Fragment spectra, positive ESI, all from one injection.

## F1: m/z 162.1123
{57.0339, 31} C3H5O+
{60.0812, 235} C3H10N+
{61.0288, 19} C2H5O2+
{69.0337, 61} C4H5O+
{70.0654, 19} C4H8N+
{72.0446, 31} C3H6NO+
{84.0444, 50} C4H6NO+
{85.0285, 179} C4H5O2+
{87.0441, 37} C4H7O2+
{97.0283, 30}
{98.0600, 46} C5H8NO+
{102.0913, 81} C5H12NO+
{103.0389, 313} C4H7O3+
{116.0705, 39} C5H10NO2+
{119.0187, 28}
{127.0388, 22}
{144.0657, 20}
{162.1124, 999} precursor
Assignment: Composition C7H16NO3+; not identified further. Confidence 1.00. It comes off at 0.3 min.

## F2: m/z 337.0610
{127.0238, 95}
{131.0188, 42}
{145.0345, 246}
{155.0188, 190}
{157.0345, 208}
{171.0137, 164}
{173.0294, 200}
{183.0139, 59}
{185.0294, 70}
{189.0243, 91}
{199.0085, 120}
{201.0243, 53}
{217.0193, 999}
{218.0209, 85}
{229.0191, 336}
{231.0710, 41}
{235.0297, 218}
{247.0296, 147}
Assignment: Not annotated. It comes off at 0.3 min.

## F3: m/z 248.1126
{69.0337, 65} C4H5O+
{72.0810, 62} C4H10N+
{86.0600, 286} C4H8NO+
{87.0441, 339} C4H7O2+
{97.0283, 222} C5H5O2+
{98.0600, 517} C5H8NO+
{104.0705, 112} C4H10NO2+
{104.1069, 57} C5H14NO+
{116.0705, 228} C5H10NO2+
{128.0704, 104} C6H10NO2+
{144.0655, 58} C6H10NO3+
{147.0137, 69}
{164.0703, 75} C9H10NO2+
{182.0811, 284} C9H12NO3+
{194.0810, 99} C10H12NO3+
{212.0919, 93} C10H14NO4+
{230.1022, 432} C10H16NO5+
{248.1126, 999} precursor
Assignment: Composition C10H18NO6+; not identified further. Confidence 1.00. It comes off at 0.3 min.

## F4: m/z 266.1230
{86.0601, 174} C4H8NO+
{87.0440, 172} C4H7O2+
{97.0283, 88} C5H5O2+
{98.0600, 256} C5H8NO+
{104.0705, 73} C4H10NO2+
{104.1069, 165}
{116.0705, 166} C5H10NO2+
{128.0704, 62} C6H10NO2+
{164.0703, 40} C9H10NO2+
{182.0811, 167} C9H12NO3+
{194.0810, 72} C10H12NO3+
{212.0916, 59} C10H14NO4+
{230.1022, 285} C10H16NO5+
{248.1126, 999} C10H18NO6+
{249.1162, 59}
{266.1234, 133} precursor
Assignment: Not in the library, but it fragments like a known compound (O=CC(NCC(O)C(O)CO)C(O)C(O)C(O)CO) offset by -18.0106 = -H2O. Ion formula C10H20NO7+. Treat the relationship as a lead only. It comes off at 0.3 min.

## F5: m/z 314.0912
{97.0284, 681} C5H5O2+
{136.0617, 999} C5H6N5+ protonated adenine
{143.0161, 59} C6H7O2S+
{164.0565, 70} C6H6N5O+
{178.0722, 44} C7H8N5O+
{296.0798, 52}
{314.0902, 127} precursor
Assignment: Neutral formula C11H15N5O4S ([M+H]+); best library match 5'-Deoxy-5'-(methylsulfinyl)adenosine, SMILES CS(=O)CC1OC(n2cnc3c(N)ncnc32)C(O)C1O. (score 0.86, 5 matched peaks). It comes off at 0.4 min.

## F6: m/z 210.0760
{109.0760, 166}
{121.0645, 65} C8H9O+
{123.0440, 43} C7H7O2+
{124.0393, 43} C6H6NO2+
{149.0599, 69} C9H9O2+
{150.0548, 999} C8H8NO2+
{151.0585, 55}
{152.0703, 61} C8H10NO2+
{165.0543, 46} C9H9O3+
{167.0700, 58} C9H11O3+
{175.0750, 75}
{177.0544, 135}
{192.0652, 394} C10H10NO3+
{210.0758, 758} precursor
Assignment: Likely formula C10H11NO4 ([M+H]+, ion C10H12NO4+). Confidence 0.84. It comes off at 0.4 min.

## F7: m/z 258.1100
{70.0654, 133} C4H8N+
{84.0444, 109} C4H6NO+
{84.0808, 104} C5H10N+
{86.0965, 100} C5H12N+
{97.0284, 85} C5H5O2+
{104.1069, 999} C5H14NO+
{113.0597, 85} C6H9O2+
{114.0550, 105} C5H8NO2+
{124.9996, 100} C2H6O4P+
{129.1021, 100}
{142.0498, 260} C6H8NO3+
{184.0737, 56} C5H15NO4P+
{194.0446, 81}
{212.0910, 59}
{212.1271, 76}
{240.0858, 204}
Assignment: Composition C8H21NO6P+; not identified further. Confidence 1.00. It comes off at 0.4 min.

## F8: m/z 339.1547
{97.0284, 41} C5H5O2+
{160.0757, 999} C10H10NO+
{172.0751, 57} C11H10NO+
{174.0760, 64} C7H12NO4+
{201.1022, 174} C12H13N2O+
{292.1168, 89} C15H18NO5+
{304.1174, 105} C16H18NO5+
{321.1440, 174} C16H21N2O5+
{339.1562, 101} precursor
Assignment: Composition C16H23N2O6+; not identified further. Confidence 1.00. It comes off at 0.4 min.

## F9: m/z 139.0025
{55.0183, 57} C3H3O+
{65.0390, 47}
{68.9974, 999} C3HO2+
{83.0492, 48}
{95.0491, 83}
{98.9841, 85}
{111.0076, 444} C5H3O3+
{111.0440, 124}
{121.0646, 57}
{122.0600, 52}
Assignment: Composition C6H3O4+; not identified further. Confidence 0.99. It comes off at 0.4 min.
Candidates for C6H4O5 [M+H-H2O]+, with the chance of each: 4-hydroxy-6-oxopyran-3-carboxylic acid, O=C(O)c1coc(=O)cc1O: 0.12 | 2-hydroxy-6-oxopyran-4-carboxylic acid, O=C(O)c1cc(O)oc(=O)c1: 0.09 | 4-hydroxy-6-oxopyran-2-carboxylic acid, O=C(O)c1cc(O)cc(=O)o1: 0.08 | other: 0.71

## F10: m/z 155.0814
{67.0545, 50} C5H7+
{72.9373, 432}
{84.0444, 51} C4H6NO+
{90.9477, 185}
{94.0651, 386} C6H8N+
{95.0491, 71} C6H7O+
{110.0710, 65}
{111.0317, 91}
{111.0439, 111} C6H7O2+
{112.0756, 999} C6H10NO+
{113.9636, 721}
{126.0549, 443} C6H8NO2+
{127.0387, 64}
{127.0581, 69}
{130.9818, 91}
{131.9740, 334}
{138.0550, 81} C7H8NO2+
{155.0806, 117} precursor
Assignment: Composition C7H11N2O2+; not identified further. Confidence 0.99. It comes off at 0.5 min.

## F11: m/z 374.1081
{85.0284, 66} C4H5O2+
{106.0287, 122} C6H4NO+
{124.0392, 523} C6H6NO2+
{141.0181, 130} C6H5O4+
{180.0654, 231} C9H10NO3+
{198.0759, 999} C9H12NO4+
Assignment: Composition C15H20NO10+; not identified further. Confidence 1.00. It comes off at 0.5 min.

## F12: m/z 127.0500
{56.0499, 28} C3H6N+
{69.0337, 43} C4H5O+
{71.0493, 21} C4H7O+
{81.0336, 89}
{82.0289, 33} C4H4NO+
{82.0651, 24}
{84.0444, 119} C4H6NO+
{84.0807, 20}
{84.9598, 64}
{85.0284, 38} C4H5O2+
{98.0602, 27}
{99.0441, 28}
{100.0756, 34}
{109.0283, 139}
{109.0396, 78} C5H5N2O+
{110.0236, 296} C5H4NO2+
{112.0154, 53}
{127.0501, 999} precursor
Assignment: Likely formula C5H6N2O2 ([M+H]+, ion C5H7N2O2+). Confidence 0.98. It comes off at 0.5 min.
Candidates for C5H6N2O2 [M+H]+, with the chance of each: Thymine, Cc1cnc(O)nc1O: 0.35 | other: 0.65

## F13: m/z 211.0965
{69.0338, 58} C4H5O+
{91.0541, 48} C7H7+
{93.0700, 80} C7H9+
{97.0283, 85} C5H5O2+
{121.0647, 163} C8H9O+
{137.0598, 93} C8H9O2+
{149.0597, 376} C9H9O2+
{150.0542, 74}
{152.0705, 126}
{161.0595, 59} C10H9O2+
{166.0627, 48}
{166.0856, 48}
{167.0701, 999} C9H11O3+
{181.0857, 316} C10H13O3+
{194.0808, 75}
Assignment: Composition C11H15O4+; not identified further. Confidence 1.00. It comes off at 0.5 min.

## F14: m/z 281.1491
{58.0656, 15} C3H8N+
{59.0733, 11}
{60.0812, 71} C3H10N+
{72.0810, 80} C4H10N+
{107.0493, 22} C7H7O+
{120.0805, 22} C8H10N+
{122.0711, 23}
{123.0790, 65}
{133.0646, 12} C9H9O+
{134.0599, 127} C8H8NO+
{136.0755, 24} C8H10NO+
{148.0755, 14} C9H10NO+
{176.0703, 34} C10H10NO2+
{235.1439, 249} C13H19N2O2+
{236.1466, 16}
{281.1490, 999} precursor
Assignment: Tentative composition C14H21N2O4+. Class: Carboxylic acids and derivatives. Confidence 0.90. It comes off at 0.6 min.
Candidates for C14H20N2O4 [M+H]+, with the chance of each: CCC(C)C(N=Cc1c(CO)cnc(C)c1O)C(=O)O: 0.16 | Val-Tyr, CC(C)C(N)C(=O)NC(Cc1ccc(O)cc1)C(=O)O: 0.03 | other: 0.81

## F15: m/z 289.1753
{67.0545, 138} C5H7+
{70.0654, 294} C4H8N+
{71.0493, 62} C4H7O+
{85.0648, 163} C5H9O+
{86.0965, 92} C5H12N+
{95.0490, 90} C6H7O+
{98.0601, 150} C5H8NO+
{98.0964, 62} C6H12N+
{99.0443, 62} C5H7O2+
{113.0597, 999} C6H9O2+
{116.0705, 306} C5H10NO2+
{159.1128, 312} C7H15N2O2+
{177.1232, 65} C7H17N2O3+
{228.1232, 329} C11H18NO4+
{289.1754, 335} precursor
Assignment: Composition C13H25N2O5+; not identified further. Confidence 0.93. It comes off at 0.6 min.
Candidates for C13H24N2O5 [M+H]+, with the chance of each: CC(=CC(=O)NCCCC(C(=O)O)[N+](C)(C)[O-])CCO (in silico): 0.11 | CC(=CC(=O)N(O)CCCC(C(=O)O)N(C)C)CCO (in silico): 0.04 | other: 0.85

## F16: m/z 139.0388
{55.0183, 97} C3H3O+
{56.9652, 166}
{65.0389, 405} C5H5+
{68.9974, 993} C3HO2+
{70.0654, 70}
{72.9374, 82}
{74.0966, 136}
{80.9451, 113}
{81.0336, 78} C5H5O+
{83.0492, 172} C5H7O+
{95.0493, 73} C6H7O+
{98.9840, 94}
{111.0077, 372} C5H3O3+
{111.0440, 999} C6H7O2+
{115.9701, 103}
{116.9658, 686}
{121.0284, 64} C7H5O2+
{139.0390, 219} precursor
Assignment: Composition C7H7O3+; not identified further. Confidence 0.98. It comes off at 0.6 min.
Candidates for C7H6O3 [M+H]+, with the chance of each: 3,6-dihydroxycyclohepta-2,4,6-trien-1-one, O=c1cc(O)ccc(O)c1: 0.18 | O=c1ccc(O)ccc1O (in silico): 0.05 | other: 0.77

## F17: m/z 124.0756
{53.0391, 49} C4H5+
{65.0390, 52} C5H5+
{67.0546, 35} C5H7+
{69.0339, 49} C4H5O+
{79.0544, 127} C6H7+
{81.0700, 56} C6H9+
{82.0653, 28} C5H8N+
{95.0491, 330} C6H7O+
{96.0441, 54} C5H6NO+
{96.0524, 28}
{96.0807, 274} C6H10N+
{97.0283, 73}
{97.0647, 29} C6H9O+
{100.0241, 45}
{107.0491, 65} C7H7O+
{111.0440, 105}
{112.0391, 55}
{124.0757, 999} precursor
Assignment: Composition C7H10NO+; not identified further. Confidence 1.00. It comes off at 0.6 min.

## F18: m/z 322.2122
{72.0810, 532} C4H10N+
{145.0284, 158} C9H5O2+
{177.0544, 734} C10H9O3+
{178.0576, 44}
{234.1124, 999} C13H16NO3+
{234.1348, 54}
{235.1149, 59}
{251.1386, 63} C13H19N2O3+
{305.1849, 257} C17H25N2O3+
{322.2113, 397} precursor
Assignment: Likely formula C17H27N3O3 ([M+H]+, ion C17H28N3O3+). Confidence 0.98. It comes off at 0.6 min.
Candidates for C17H27N3O3 [M+H]+, with the chance of each: COc1cc(C=CC(=O)NCCCNCCCCN)ccc1O (in silico): 0.18 | COc1cc(C=CC(=O)NCCCCNCCCN)ccc1O: 0.16 | other: 0.66

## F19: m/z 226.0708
{70.0653, 295} C4H8N+
{114.0546, 68} C5H8NO2+
{136.0758, 435} C8H10NO+
{139.0023, 78}
{140.0708, 111} C7H10NO2+
{147.0445, 70} C9H7O2+
{151.0406, 71}
{152.0706, 961} C8H10NO2+
{154.0860, 299} C8H12NO2+
{165.0536, 71} C9H9O3+
{167.0703, 104} C9H11O3+
{180.0652, 895} C9H10NO3+
{180.0992, 66}
{182.0809, 999} C9H12NO3+
{198.0763, 71} C9H12NO4+
{208.0603, 64} C10H10NO4+
{208.0961, 234}
{226.0713, 926} precursor
Assignment: Likely formula C10H11NO5 ([M+H]+, ion C10H12NO5+). Confidence 0.78. It comes off at 0.7 min.

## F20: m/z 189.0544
{72.0810, 55}
{86.0967, 86}
{103.0540, 43} C8H7+
{105.0699, 94} C8H9+
{115.0539, 66} C9H7+
{117.0697, 86} C9H9+
{132.1017, 73}
{133.0647, 999} C9H9O+
{143.0490, 50} C10H7O+
{145.0648, 213} C10H9O+
{147.0435, 46} C9H7O2+
{157.0030, 52}
{161.0593, 132} C10H9O2+
{161.0963, 42}
{170.0630, 77}
{170.1202, 45}
{171.0440, 314} C11H7O2+
{189.0537, 157} precursor
Assignment: Composition C11H9O3+; not identified further. Confidence 1.00. It comes off at 0.7 min.

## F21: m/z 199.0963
{55.0184, 165} C3H3O+
{55.0547, 187} C4H7+
{69.0337, 208} C4H5O+
{74.0967, 185}
{79.0545, 80} C6H7+
{83.0492, 370} C5H7O+
{87.0440, 417} C4H7O2+
{93.0698, 77} C7H9+
{107.0854, 93} C8H11+
{111.0805, 205} C7H11O+
{115.0390, 348} C5H7O3+
{125.0960, 999} C8H13O+
{135.0802, 80} C9H11O+
{143.0337, 117} C6H7O4+
{152.0708, 101}
{153.0910, 178} C9H13O2+
{180.0650, 69}
{199.0961, 199} precursor
Assignment: Composition C10H15O4+; not identified further. Confidence 1.00. It comes off at 0.7 min.

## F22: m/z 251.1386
{63.8872, 50}
{72.0810, 103} C4H10N+ (*CCCCN)
{89.0233, 132} C3H5O3+
{89.1074, 241} C4H13N2+ (*NCCCCN)
{114.0495, 56}
{151.0387, 73} C8H7O3+
{151.0842, 110}
{162.0780, 59}
{163.0387, 999} C9H7O3+ caffeoyl acylium
{166.8366, 58}
{232.9278, 128}
{234.1127, 99} C13H16NO3+
{251.1398, 220} precursor
Assignment: Caffeoyl putrescin, NCCCCNC(=O)C=Cc1ccc(O)c(O)c1; C13H18N2O3, [M+H]+. No standard was run. Confidence 0.95. It comes off at 0.7 min.
Candidates for C13H18N2O3 [M+H]+, with the chance of each: Caffeoyl putrescin, NCCCCNC(=O)C=Cc1ccc(O)c(O)c1: 0.95 | other: 0.05

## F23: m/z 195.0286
{58.0656, 75}
{107.0489, 36} C7H7O+
{111.0076, 49} C5H3O3+
{111.0439, 29} C6H7O2+
{121.0282, 23} C7H5O2+
{125.0601, 45}
{135.0439, 251}
{136.0474, 26}
{149.0234, 32} C8H5O3+
{149.0601, 22}
{150.0312, 63} C8H6O3+•
{151.0390, 58} C8H7O3+
{153.0181, 43} C7H5O4+
{153.0545, 157}
{165.0545, 31}
{177.0182, 44} C9H5O4+
{177.0540, 29}
{195.0287, 999} precursor
Assignment: Composition C9H7O5+; not identified further. Confidence 0.99. It comes off at 0.8 min.
Candidates for C9H6O5 [M+H]+, with the chance of each: 4,6,7-trihydroxycoumarin, O=c1cc(O)c2cc(O)c(O)cc2o1: 0.19 | 4,7,8-trihydroxychromen-2-one, O=c1cc(O)c2ccc(O)c(O)c2o1: 0.14 | O=c1cc(O)oc2cc(O)cc(O)c12: 0.13 | other: 0.54

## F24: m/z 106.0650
{53.0391, 277} C4H5+
{79.0544, 697} C6H7+
{91.0536, 41}
{95.0489, 144}
{97.0076, 120}
{106.0651, 999} precursor
Assignment: Composition C7H8N+; not identified further. Possibly formed in the source. Confidence 0.99. It comes off at 0.9 min.

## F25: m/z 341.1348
{60.0667, 62}
{69.0335, 96} C4H5O+
{81.0334, 90} C5H5O+
{99.0437, 86} C5H7O2+
{147.1042, 73}
{148.0473, 109}
{207.0762, 999} C10H11N2O3+
{323.1229, 476} C15H19N2O6+
Assignment: Likely formula C15H20N2O7 ([M+H]+, ion C15H21N2O7+). Confidence 0.95. It comes off at 1.0 min.

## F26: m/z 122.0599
{53.0391, 67} C4H5+
{65.0389, 43} C5H5+
{67.0546, 91} C5H7+
{78.9971, 50}
{79.0544, 49} C6H7+
{91.0541, 39}
{93.0573, 51}
{93.0699, 65}
{94.0651, 773} C6H8N+
{95.0491, 213} C6H7O+
{97.0076, 301}
{99.0032, 50}
{100.0242, 50}
{116.9662, 69}
{122.0599, 999} precursor
Assignment: Composition C7H8NO+; not identified further. Confidence 0.95. It comes off at 1.0 min.

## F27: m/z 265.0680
{72.0811, 115}
{89.1073, 115}
{145.0282, 253} C9H5O2+
{177.0545, 999} C10H9O3+
{265.0680, 144} precursor
Assignment: Likely formula C11H14O6 ([M+Na]+, ion C11H14NaO6+). This ion alone may not settle the call. Confidence 0.92. It comes off at 1.1 min.

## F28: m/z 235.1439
{72.0810, 93}
{89.1073, 112} C4H13N2+
{147.0439, 999} C9H7O2+
{218.1174, 161} C13H16NO2+
{235.1442, 141} precursor
Assignment: Level 3: C13H18N2O2 | [M+H]+ | Coumaroyl putrescin or isomer | NCCCCNC(=O)C=Cc1ccc(O)cc1. It comes off at 1.1 min.

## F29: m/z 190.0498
{115.0546, 78} C9H7+
{143.0493, 61}
{162.0549, 999} C9H8NO2+
{171.0437, 236}
{190.0491, 631} precursor
Assignment: Likely formula C10H7NO3 ([M+H]+, ion C10H8NO3+). Confidence 0.95. It comes off at 1.2 min.
Candidates for C10H7NO3 [M+H]+, with the chance of each: Kynurenic acid, O=C(O)c1cc(=O)c2ccccc2[nH]1: 0.34 | 8-hydroxy-2-quinolinecarboxylic acid, O=C(O)c1ccc2cccc(O)c2n1: 0.07 | other: 0.59

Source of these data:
Source given for the study: C57BL/6N
Mass spectrometer: Q Exactive
Time: necropsy
Method: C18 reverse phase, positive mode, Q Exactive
Latitude and longitude as deposited: 42.06 N, 87.67 W
Material: rodent bedding
Extract: methanol-water (1:1)
Dataset: ONR Primary - Stool
Keywords: sleep, GNPS, ONR, Stool, Metabolomics
MassIVE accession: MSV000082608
